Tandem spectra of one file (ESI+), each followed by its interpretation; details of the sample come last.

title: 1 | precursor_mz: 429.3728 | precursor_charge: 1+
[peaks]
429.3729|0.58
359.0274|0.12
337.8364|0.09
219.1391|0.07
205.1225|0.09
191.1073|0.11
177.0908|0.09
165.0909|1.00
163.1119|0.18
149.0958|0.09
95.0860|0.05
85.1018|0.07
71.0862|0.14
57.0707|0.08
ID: The ion is C29H49O2+. Estimated probability 0.99. Retention 0.0 min.
Fragment ions: 429.3729 precursor; 219.1391 C14H19O2+; 205.1225 C13H17O2+; 191.1073 C12H15O2+; 177.0908 C11H13O2+; 165.0909 C10H13O2+; 163.1119 C11H15O+; 149.0958 C10H13O+; 95.0860 C7H11+; 85.1018 C6H13+; 71.0862 C5H11+; 57.0707 C4H9+
Chance of each structure: 0.12 Cc1c(C)c2c(c(C)c1O)C=CC(C)(CCCC(C)CCCC(C)CCCC(C)C)O2 as [M+H]+; 0.09 Tocopherylquinone, CC1=C(C)C(=O)C(CCC(C)(O)CCCC(C)CCCC(C)CCCC(C)C)=C(C)C1=O as [M+H-H2O]+; 0.04 Cc1c(C)c2c(c(C)c1O)CCC(C)(CCCC(C)CCCC(C)CCCC(C)(C)O)O2 as [M+H-H2O]+; 0.03 13-hydroxy-alpha-tocopherol, Cc1c(C)c2c(c(C)c1O)CCC(C)(CCCC(C)CCCC(C)CCCC(C)CO)O2 as [M+H-H2O]+; 0.72 none of these

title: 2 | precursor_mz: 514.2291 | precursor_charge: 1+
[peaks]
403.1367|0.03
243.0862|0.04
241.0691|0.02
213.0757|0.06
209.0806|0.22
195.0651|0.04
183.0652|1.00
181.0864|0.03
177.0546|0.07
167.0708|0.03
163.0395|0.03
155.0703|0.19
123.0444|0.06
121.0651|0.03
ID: C24H36NO11+; most likely C24H32O11 as [M+NH4]+. No structure assigned. Estimated probability 0.98. Retention 1.9 min.
Fragment ions: 213.0757 C10H13O5+; 209.0806 C11H13O4+; 195.0651 C10H11O4+; 183.0652 C9H11O4+; 177.0546 C10H9O3+; 155.0703 C8H11O3+; 123.0444 C7H7O2+

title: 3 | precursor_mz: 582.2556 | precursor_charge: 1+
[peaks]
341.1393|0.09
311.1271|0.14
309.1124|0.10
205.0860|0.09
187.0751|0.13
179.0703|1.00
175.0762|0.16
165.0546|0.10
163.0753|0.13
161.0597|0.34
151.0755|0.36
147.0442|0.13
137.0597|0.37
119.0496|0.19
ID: C28H40NO12+; most likely C28H36O12 as [M+NH4]+. No structure assigned. Estimated probability 0.98. Retention 1.9 min.
Fragment ions: 341.1393 C20H21O5+; 311.1271 C19H19O4+; 309.1124 C19H17O4+; 205.0860 C12H13O3+; 187.0751 C12H11O2+; 179.0703 C10H11O3+; 175.0762 C11H11O2+; 165.0546 C9H9O3+; 163.0753 C10H11O2+; 161.0597 C10H9O2+; 151.0755 C9H11O2+; 147.0442 C9H7O2+; 137.0597 C8H9O2+; 119.0496 C8H7O+

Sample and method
Organism: Clivia miniata
MS platform: Orbitrap Fusion
Setting: botanical garden, adult live plants
Material: leaf
Data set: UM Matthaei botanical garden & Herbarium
